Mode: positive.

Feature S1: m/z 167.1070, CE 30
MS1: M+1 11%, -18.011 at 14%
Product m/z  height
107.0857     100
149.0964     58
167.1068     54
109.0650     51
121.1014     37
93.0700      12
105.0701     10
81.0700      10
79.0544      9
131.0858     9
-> Composition C10H15O2+; not identified further. May be an in-source fragment. Estimated probability 1.00. Observed at 1.0 min.
Annotated peaks: 167.1068 C10H15O2+ precursor; 149.0964 C10H13O+ loss of H2O; 131.0858 C10H11+ loss of 2 H2O; 121.1014 C9H13+ loss of CH2O2; 109.0650 C7H9O+ loss of C3H6O; 107.0857 C8H11+ loss of C2H4O2; 105.0701 C8H9+ loss of C2H6O2; 93.0700 C7H9+ loss of C3H6O2; 81.0700 C6H9+ loss of C4H6O2; 79.0544 C6H7+ loss of C4H8O2

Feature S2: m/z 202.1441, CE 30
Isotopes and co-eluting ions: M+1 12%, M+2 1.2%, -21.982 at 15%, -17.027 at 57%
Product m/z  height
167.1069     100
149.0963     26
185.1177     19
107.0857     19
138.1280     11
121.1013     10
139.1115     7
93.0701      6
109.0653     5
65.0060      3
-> Composition C10H20NO3+; not identified further. Class: Lactones. Estimated probability 1.00. Observed at 1.0 min.
Annotated peaks: 185.1177 C10H17O3+ loss of NH3; 167.1069 C10H15O2+ loss of H2O + NH3; 149.0963 C10H13O+ loss of 2 H2O + NH3; 139.1115 C9H15O+ loss of CH5NO2; 121.1013 C9H13+ loss of CH7NO3; 109.0653 C7H9O+ loss of C3H11NO2; 107.0857 C8H11+ loss of C2H9NO3; 93.0701 C7H9+ loss of C3H11NO3

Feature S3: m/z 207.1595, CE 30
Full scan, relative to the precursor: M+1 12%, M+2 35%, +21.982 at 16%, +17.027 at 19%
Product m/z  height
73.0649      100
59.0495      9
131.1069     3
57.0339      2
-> Ion C10H23O4+, likely [M+H]+ of C10H22O4; structure open. Estimated probability 0.99. Observed at 1.0 min.
Annotated peaks: 73.0649 C4H9O+ loss of C6H14O3; 59.0495 C3H7O+ loss of C7H16O3
Ranked candidates for C10H22O4 [M+H]+: COCC(C)OCC(C)OCC(C)O, p=44%; 2-[2-(2-methoxypropoxy)propoxy]propan-1-ol, COC(C)COC(C)COC(C)CO, p=4%; something else, p=52%

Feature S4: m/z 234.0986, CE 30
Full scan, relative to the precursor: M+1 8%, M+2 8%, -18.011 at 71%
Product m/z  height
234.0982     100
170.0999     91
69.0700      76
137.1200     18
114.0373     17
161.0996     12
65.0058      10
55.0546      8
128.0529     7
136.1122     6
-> Composition C10H20NOS2+; not identified further. Estimated probability 1.00. Observed at 1.0 min.
Annotated peaks: 234.0982 C10H20NOS2+ precursor; 170.0999 C9H16NS+ loss of CH4OS; 161.0996 C8H17OS+ loss of C2H3NS; 136.1122 C9H14N+ loss of CH6OS2; 128.0529 C6H10NS+ loss of C4H10OS; 114.0373 C5H8NS+ loss of C5H12OS; 69.0700 C5H9+ loss of C5H11NOS2; 65.0058 CH5OS+ loss of C9H15NS; 55.0546 C4H7+ loss of C6H13NOS2

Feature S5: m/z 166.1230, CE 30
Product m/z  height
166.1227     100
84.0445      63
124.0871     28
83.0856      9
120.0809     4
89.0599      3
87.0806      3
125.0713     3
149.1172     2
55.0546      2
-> Composition C10H16NO+; not identified further. Estimated probability 0.98. Observed at 1.1 min.
Annotated peaks: 166.1227 C10H16NO+ precursor; 120.0809 C8H10N+ loss of C2H6O; 87.0806 C5H11O+ loss of C5H5N; 84.0445 C4H6NO+ loss of C6H10; 83.0856 C6H11+ loss of C4H5NO

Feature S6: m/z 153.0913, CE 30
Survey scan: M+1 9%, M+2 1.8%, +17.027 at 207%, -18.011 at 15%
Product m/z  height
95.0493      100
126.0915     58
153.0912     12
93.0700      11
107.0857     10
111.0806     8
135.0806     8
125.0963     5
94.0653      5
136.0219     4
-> Composition C9H13O2+; not identified further. May be an in-source fragment. Estimated probability 1.00. Observed at 1.0 min.
Annotated peaks: 153.0912 C9H13O2+ precursor; 135.0806 C9H11O+ loss of H2O; 125.0963 C8H13O+ loss of CO; 111.0806 C7H11O+ loss of C2H2O; 107.0857 C8H11+ loss of CH2O2; 95.0493 C6H7O+ loss of C3H6O; 93.0700 C7H9+ loss of C2H4O2

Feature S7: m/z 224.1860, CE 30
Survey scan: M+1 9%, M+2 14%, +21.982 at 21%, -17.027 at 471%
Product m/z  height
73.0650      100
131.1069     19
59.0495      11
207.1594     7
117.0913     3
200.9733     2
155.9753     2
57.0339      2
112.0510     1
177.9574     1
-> Ion C10H26NO4+, likely [M+NH4]+ of C10H22O4; structure open. Class: Organooxygen compounds. Estimated probability 0.98. Observed at 1.0 min.
Annotated peaks: 207.1594 C10H23O4+ loss of NH3; 131.1069 C7H15O2+ loss of C3H11NO2; 73.0650 C4H9O+ loss of C6H17NO3; 59.0495 C3H7O+ loss of C7H19NO3
Ranked candidates for C10H22O4 [M+NH4]+: COCC(C)OCC(C)OCC(C)O, p=25%; something else, p=75%

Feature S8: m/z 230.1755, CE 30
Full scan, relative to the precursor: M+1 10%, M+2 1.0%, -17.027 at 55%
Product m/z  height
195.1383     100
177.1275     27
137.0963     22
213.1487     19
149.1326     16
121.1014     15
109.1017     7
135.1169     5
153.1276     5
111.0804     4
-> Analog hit: gamma-Decalactone | CCCCCCC1CCC(=O)O1 | [M+NH4]+ | delta +42.0106 | +C2H2O. Likely C12H20O3, observed as [M+NH4]+. The scaffold is a hypothesis. Observed at 0.9 min.
Annotated peaks: 213.1487 C12H21O3+ loss of NH3; 195.1383 C12H19O2+ loss of H2O + NH3; 177.1275 C12H17O+ loss of 2 H2O + NH3; 153.1276 C10H17O+ loss of C2H7NO2; 137.0963 C9H13O+ loss of C3H11NO2; 135.1169 C10H15+ loss of C2H9NO3; 111.0804 C7H11O+ loss of C5H13NO2; 109.1017 C8H13+ loss of C4H11NO3

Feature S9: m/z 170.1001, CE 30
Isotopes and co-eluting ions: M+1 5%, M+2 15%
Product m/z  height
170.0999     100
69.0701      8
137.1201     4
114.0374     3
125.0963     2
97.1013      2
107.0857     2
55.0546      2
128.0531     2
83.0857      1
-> Composition C9H16NS+; not identified further. May be an in-source fragment. Estimated probability 0.96. Observed at 1.0 min.
Annotated peaks: 170.0999 C9H16NS+ precursor; 128.0531 C6H10NS+ loss of C3H6; 114.0374 C5H8NS+ loss of C4H8; 107.0857 C8H11+ loss of CH5NS; 97.1013 C7H13+ loss of C2H3NS; 83.0857 C6H11+ loss of C3H5NS; 69.0701 C5H9+ loss of C4H7NS; 55.0546 C4H7+ loss of C5H9NS

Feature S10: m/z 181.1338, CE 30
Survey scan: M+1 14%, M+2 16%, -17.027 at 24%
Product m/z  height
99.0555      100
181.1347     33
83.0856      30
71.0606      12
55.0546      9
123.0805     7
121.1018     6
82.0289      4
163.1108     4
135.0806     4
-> Composition C10H17N2O+; not identified further. Estimated probability 0.99. Observed at 1.0 min.
Annotated peaks: 181.1347 C10H17N2O+ precursor; 123.0805 C8H11O+ loss of C2H6N2; 121.1018 C9H13+ loss of CH4N2O; 99.0555 C4H7N2O+ loss of C6H10; 83.0856 C6H11+ loss of C4H6N2O; 82.0289 C4H4NO+ loss of C6H13N; 71.0606 C3H7N2+ loss of C7H10O; 55.0546 C4H7+ loss of C6H10N2O

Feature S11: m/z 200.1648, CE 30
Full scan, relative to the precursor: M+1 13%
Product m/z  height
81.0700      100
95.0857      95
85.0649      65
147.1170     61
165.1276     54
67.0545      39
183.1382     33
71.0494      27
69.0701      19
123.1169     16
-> Composition C11H22NO2+; not identified further. Estimated probability 0.96. Observed at 1.1 min.
Annotated peaks: 183.1382 C11H19O2+ loss of NH3; 165.1276 C11H17O+ loss of H2O + NH3; 147.1170 C11H15+ loss of 2 H2O + NH3; 123.1169 C9H15+ loss of C2H7NO2; 95.0857 C7H11+ loss of C4H11NO2; 85.0649 C5H9O+ loss of C6H13NO; 81.0700 C6H9+ loss of C5H13NO2; 71.0494 C4H7O+ loss of C7H15NO; 69.0701 C5H9+ loss of C6H13NO2; 67.0545 C5H7+ loss of C6H15NO2

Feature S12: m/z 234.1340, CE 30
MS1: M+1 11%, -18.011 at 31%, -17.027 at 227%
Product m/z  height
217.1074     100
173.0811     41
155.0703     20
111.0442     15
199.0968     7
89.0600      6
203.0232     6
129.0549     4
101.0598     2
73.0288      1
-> Composition C10H20NO5+; not identified further. Estimated probability 1.00. Observed at 1.0 min.
Annotated peaks: 217.1074 C10H17O5+ loss of NH3; 199.0968 C10H15O4+ loss of H2O + NH3; 173.0811 C8H13O4+ loss of C2H7NO; 155.0703 C8H11O3+ loss of C2H9NO2; 129.0549 C6H9O3+ loss of C4H11NO2; 111.0442 C6H7O2+ loss of C4H13NO3; 89.0600 C4H9O2+ loss of C6H11NO3

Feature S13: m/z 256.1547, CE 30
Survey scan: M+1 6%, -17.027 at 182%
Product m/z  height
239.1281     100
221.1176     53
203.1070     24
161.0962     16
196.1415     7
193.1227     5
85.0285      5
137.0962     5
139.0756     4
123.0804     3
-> Composition C13H22NO4+; not identified further. Estimated probability 1.00. Observed at 1.1 min.
Annotated peaks: 239.1281 C13H19O4+ loss of NH3; 221.1176 C13H17O3+ loss of H2O + NH3; 203.1070 C13H15O2+ loss of 2 H2O + NH3; 193.1227 C12H17O2+ loss of CH5NO2; 161.0962 C11H13O+ loss of C2H9NO3; 137.0962 C9H13O+ loss of C4H9NO3; 85.0285 C4H5O2+ loss of C9H17NO2

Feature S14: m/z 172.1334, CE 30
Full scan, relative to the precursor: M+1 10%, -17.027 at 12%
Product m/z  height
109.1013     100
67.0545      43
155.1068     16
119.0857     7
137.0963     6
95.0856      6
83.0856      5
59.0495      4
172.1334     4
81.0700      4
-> Ion C9H18NO2+, likely [M+NH4]+ of C9H14O2; structure open. Estimated probability 0.81. Observed at 1.1 min.
Annotated peaks: 172.1334 C9H18NO2+ precursor; 155.1068 C9H15O2+ loss of NH3; 137.0963 C9H13O+ loss of H2O + NH3; 119.0857 C9H11+ loss of 2 H2O + NH3; 109.1013 C8H13+ loss of CH5NO2; 95.0856 C7H11+ loss of C2H7NO2; 83.0856 C6H11+ loss of C3H7NO2; 67.0545 C5H7+ loss of C4H11NO2; 59.0495 C3H7O+ loss of C6H11NO

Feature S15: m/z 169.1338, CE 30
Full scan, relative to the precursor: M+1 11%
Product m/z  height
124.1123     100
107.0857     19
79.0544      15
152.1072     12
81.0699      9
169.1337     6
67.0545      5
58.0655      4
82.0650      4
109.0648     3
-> Composition C9H17N2O+; not identified further. Estimated probability 1.00. Observed at 1.1 min.
Annotated peaks: 169.1337 C9H17N2O+ precursor; 152.1072 C9H14NO+ loss of NH3; 124.1123 C8H14N+ loss of CH3NO; 107.0857 C8H11+ loss of CH6N2O; 82.0650 C5H8N+ loss of C4H9NO; 81.0699 C6H9+ loss of C3H8N2O; 79.0544 C6H7+ loss of C3H10N2O; 67.0545 C5H7+ loss of C4H10N2O; 58.0655 C3H8N+ loss of C6H9NO

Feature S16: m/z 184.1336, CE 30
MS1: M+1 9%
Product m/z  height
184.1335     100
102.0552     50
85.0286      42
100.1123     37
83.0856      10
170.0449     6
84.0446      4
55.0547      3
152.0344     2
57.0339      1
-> Ion C10H18NO2+, likely [M+H]+ of C10H17NO2; structure open. Estimated probability 0.96. Observed at 1.0 min.
Annotated peaks: 184.1335 C10H18NO2+ precursor; 102.0552 C4H8NO2+ loss of C6H10; 100.1123 C6H14N+ loss of C4H4O2; 85.0286 C4H5O2+ loss of C6H13N; 84.0446 C4H6NO+ loss of C6H12O; 83.0856 C6H11+ loss of C4H7NO2; 55.0547 C4H7+ loss of C6H11NO2
Ranked candidates for C10H17NO2 [M+H]+: N-cyclohexyl-3-oxobutanamide, CC(=O)CC(=O)NC1CCCCC1, p=8%; 4-(cyclohexylamino)but-2-enoic acid, O=C(O)C=CCNC1CCCCC1, p=6%; something else, p=86%

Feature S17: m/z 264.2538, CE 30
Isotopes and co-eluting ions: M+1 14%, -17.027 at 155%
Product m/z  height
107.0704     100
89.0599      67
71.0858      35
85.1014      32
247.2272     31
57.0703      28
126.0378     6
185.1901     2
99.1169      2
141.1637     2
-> Ion C14H34NO3+, likely [M+NH4]+ of C14H30O3; structure open. Estimated probability 0.96. Observed at 1.0 min.
Annotated peaks: 247.2272 C14H31O3+ loss of NH3; 107.0704 C4H11O3+ loss of C10H23N; 85.1014 C6H13+ loss of C8H21NO3; 71.0858 C5H11+ loss of C9H23NO3; 57.0703 C4H9+
Ranked candidates for C14H30O3 [M+NH4]+: 2-(2-decoxyethoxy)ethanol, CCCCCCCCCCOCCOCCO, p=24%; 2-[2-(8-methylnonoxy)ethoxy]ethanol, CC(C)CCCCCCCOCCOCCO, p=8%; 2-[2-(7-methylnonoxy)ethoxy]ethanol, CCC(C)CCCCCCOCCOCCO, p=4%; something else, p=64%

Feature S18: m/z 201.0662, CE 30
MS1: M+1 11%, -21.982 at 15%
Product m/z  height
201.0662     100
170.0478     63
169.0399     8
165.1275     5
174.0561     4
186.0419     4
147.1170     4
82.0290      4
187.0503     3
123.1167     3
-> Composition C11H9N2O2+; not identified further. Estimated probability 0.98. Observed at 1.0 min.
Annotated peaks: 201.0662 C11H9N2O2+ precursor; 187.0503 C10H7N2O2+ loss of CH2; 174.0561 C10H8NO2+ loss of HCN; 170.0478 C10H6N2O+•; 82.0290 C4H4NO+ loss of C7H5NO
Ranked candidates for C11H8N2O2 [M+H]+: COn1cc(C#N)c(=O)c2ccccc21 (in silico), p=15%; 2-methoxy-1-oxoisoquinoline-3-carbonitrile, COn1c(C#N)cc2ccccc2c1=O, p=7%; 2-(2-methoxy-3-oxoisoindol-1-ylidene)acetonitrile, CON1C(=O)c2ccccc2C1=CC#N, p=3%; something else, p=75%

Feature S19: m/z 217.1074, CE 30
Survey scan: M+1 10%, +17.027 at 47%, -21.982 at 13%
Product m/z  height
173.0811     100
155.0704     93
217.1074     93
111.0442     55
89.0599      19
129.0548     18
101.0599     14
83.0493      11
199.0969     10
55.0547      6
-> Composition C10H17O5+; not identified further. Estimated probability 0.99. Observed at 1.0 min.
Annotated peaks: 217.1074 C10H17O5+ precursor; 199.0969 C10H15O4+ loss of H2O; 173.0811 C8H13O4+ loss of C2H4O; 155.0704 C8H11O3+ loss of C2H6O2; 129.0548 C6H9O3+ loss of C4H8O2; 111.0442 C6H7O2+ loss of C4H10O3; 101.0599 C5H9O2+ loss of C5H8O3; 89.0599 C4H9O2+ loss of C6H8O3; 83.0493 C5H7O+ loss of C5H10O4; 55.0547 C4H7+ loss of C6H10O5

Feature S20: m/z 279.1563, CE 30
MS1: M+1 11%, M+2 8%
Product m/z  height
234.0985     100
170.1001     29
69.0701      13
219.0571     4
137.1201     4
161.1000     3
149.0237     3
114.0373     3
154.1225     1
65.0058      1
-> Ion C12H27N2OS2+; neutral C12H26N2OS2, RDBE 1; structure open. Observed at 1.0 min.
Annotated peaks: 234.0985 C10H20NOS2+ loss of C2H7N; 170.1001 C9H16NS+ loss of C3H11NOS; 69.0701 C5H9+

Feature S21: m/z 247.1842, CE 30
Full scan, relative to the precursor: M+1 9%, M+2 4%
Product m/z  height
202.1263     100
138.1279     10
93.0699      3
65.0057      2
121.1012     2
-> Composition C12H27N2OS+; not identified further. Estimated probability 0.97. Observed at 1.1 min.
Annotated peaks: 202.1263 C10H20NOS+ loss of C2H7N; 138.1279 C9H16N+ loss of C3H11NOS

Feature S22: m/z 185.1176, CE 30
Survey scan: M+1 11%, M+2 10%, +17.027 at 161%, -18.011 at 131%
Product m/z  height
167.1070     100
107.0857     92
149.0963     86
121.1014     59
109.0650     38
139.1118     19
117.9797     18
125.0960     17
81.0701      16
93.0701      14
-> Composition C10H17O3+; not identified further. Estimated probability 1.00. Observed at 1.0 min.
Annotated peaks: 167.1070 C10H15O2+ loss of H2O; 149.0963 C10H13O+ loss of 2 H2O; 139.1118 C9H15O+ loss of CH2O2; 125.0960 C8H13O+ loss of C2H4O2; 121.1014 C9H13+ loss of CH2O2 + H2O; 109.0650 C7H9O+ loss of C3H8O2; 107.0857 C8H11+ loss of C2H6O3; 93.0701 C7H9+ loss of C3H8O3; 81.0701 C6H9+ loss of C4H8O3

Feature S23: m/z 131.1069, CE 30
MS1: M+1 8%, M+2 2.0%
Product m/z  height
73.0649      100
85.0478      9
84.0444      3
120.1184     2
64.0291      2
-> Composition C7H15O2+; not identified further. Estimated probability 1.00. Observed at 1.0 min.
Annotated peaks: 73.0649 C4H9O+ loss of C3H6O

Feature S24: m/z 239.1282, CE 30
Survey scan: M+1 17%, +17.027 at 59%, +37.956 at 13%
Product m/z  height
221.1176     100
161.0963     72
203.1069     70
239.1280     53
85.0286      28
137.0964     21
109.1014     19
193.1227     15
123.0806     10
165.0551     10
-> Composition C13H19O4+; not identified further. Estimated probability 1.00. Observed at 1.0 min.
Annotated peaks: 239.1280 C13H19O4+ precursor; 221.1176 C13H17O3+ loss of H2O; 203.1069 C13H15O2+ loss of 2 H2O; 193.1227 C12H17O2+ loss of CH2O2; 165.0551 C9H9O3+ loss of C4H10O; 161.0963 C11H13O+ loss of C2H6O3; 137.0964 C9H13O+ loss of C4H6O3; 123.0806 C8H11O+ loss of C5H8O3; 109.1014 C8H13+ loss of C5H6O4; 85.0286 C4H5O2+ loss of C9H14O2

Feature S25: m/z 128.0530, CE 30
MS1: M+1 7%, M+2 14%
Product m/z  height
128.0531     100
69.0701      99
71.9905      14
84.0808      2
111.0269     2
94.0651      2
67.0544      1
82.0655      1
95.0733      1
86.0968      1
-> Composition C6H10NS+; not identified further. Estimated probability 1.00. Observed at 1.1 min.
Annotated peaks: 128.0531 C6H10NS+ precursor; 71.9905 C2H2NS+ loss of C4H8; 69.0701 C5H9+ loss of CHNS

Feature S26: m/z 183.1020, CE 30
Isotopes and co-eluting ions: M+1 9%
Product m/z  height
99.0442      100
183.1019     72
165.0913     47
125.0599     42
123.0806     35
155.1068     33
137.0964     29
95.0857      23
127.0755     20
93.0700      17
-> Composition C10H15O3+; not identified further. May be an in-source fragment. Estimated probability 1.00. Observed at 1.1 min.
Annotated peaks: 183.1019 C10H15O3+ precursor; 165.0913 C10H13O2+ loss of H2O; 155.1068 C9H15O2+ loss of CO; 137.0964 C9H13O+ loss of CH2O2; 127.0755 C7H11O2+ loss of C3H4O; 125.0599 C7H9O2+ loss of C3H6O; 123.0806 C8H11O+ loss of C2H4O2; 99.0442 C5H7O2+ loss of C5H8O; 95.0857 C7H11+ loss of C3H4O3; 93.0700 C7H9+ loss of C3H6O3

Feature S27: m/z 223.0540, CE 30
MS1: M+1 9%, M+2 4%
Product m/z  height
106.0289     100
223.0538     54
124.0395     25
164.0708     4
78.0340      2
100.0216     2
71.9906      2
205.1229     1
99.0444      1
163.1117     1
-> Ion C10H11N2O2S+, likely [M+H]+ of C10H10N2O2S; structure open. Estimated probability 0.98. Observed at 1.0 min.
Annotated peaks: 223.0538 C10H11N2O2S+ precursor; 124.0395 C6H6NO2+ loss of C4H5NS; 106.0289 C6H4NO+ loss of C4H7NOS
Ranked candidates for C10H10N2O2S [M+H]+: 3-thiocyanatopropyl pyridine-3-carboxylate, N#CSCCCOC(=O)c1cccnc1, p=21%; O=C(OCCCN=C=S)c1cccnc1 (in silico), p=15%; something else, p=64%

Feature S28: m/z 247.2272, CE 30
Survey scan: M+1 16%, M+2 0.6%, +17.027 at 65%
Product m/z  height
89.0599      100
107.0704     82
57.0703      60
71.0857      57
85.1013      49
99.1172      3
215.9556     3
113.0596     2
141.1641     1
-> Composition C14H31O3+; not identified further. Class: Organooxygen compounds. Estimated probability 1.00. Observed at 1.0 min.
Annotated peaks: 107.0704 C4H11O3+ loss of C10H20; 85.1013 C6H13+ loss of C8H18O3; 71.0857 C5H11+ loss of C9H20O3; 57.0703 C4H9+ loss of C10H22O3

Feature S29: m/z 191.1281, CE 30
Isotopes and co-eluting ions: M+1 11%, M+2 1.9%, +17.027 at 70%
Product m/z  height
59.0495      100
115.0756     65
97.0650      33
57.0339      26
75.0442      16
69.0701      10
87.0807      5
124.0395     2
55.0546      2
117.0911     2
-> Ion C9H19O4+, likely [M+H]+ of C9H18O4; structure open. Estimated probability 0.82. Observed at 1.1 min.
Annotated peaks: 115.0756 C6H11O2+ loss of C3H8O2; 97.0650 C6H9O+ loss of C3H10O3; 87.0807 C5H11O+ loss of C4H8O3; 75.0442 C3H7O2+ loss of C6H12O2; 69.0701 C5H9+ loss of C4H10O4; 59.0495 C3H7O+ loss of C6H12O3; 57.0339 C3H5O+ loss of C6H14O3

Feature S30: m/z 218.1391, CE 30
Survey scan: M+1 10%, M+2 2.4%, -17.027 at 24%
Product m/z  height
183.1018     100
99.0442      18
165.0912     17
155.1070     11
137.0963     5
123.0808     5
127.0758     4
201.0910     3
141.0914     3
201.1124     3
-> Composition C10H20NO4+; not identified further. Estimated probability 1.00. Observed at 1.1 min.
Annotated peaks: 183.1018 C10H15O3+ loss of H2O + NH3; 165.0912 C10H13O2+ loss of 2 H2O + NH3; 155.1070 C9H15O2+ loss of CH5NO2; 137.0963 C9H13O+ loss of CH7NO3; 127.0758 C7H11O2+ loss of C3H9NO2; 123.0808 C8H11O+ loss of C2H9NO3; 99.0442 C5H7O2+ loss of C5H13NO2

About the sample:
Species: Arabidopsis thaliana
MS platform: Thermo Q Exactive HF hybrid Orbitrap
Material: plant tissue
Method: HILIC amide, positive mode
Title: Arabidopsis Nit1 knockout metabolomics
Repository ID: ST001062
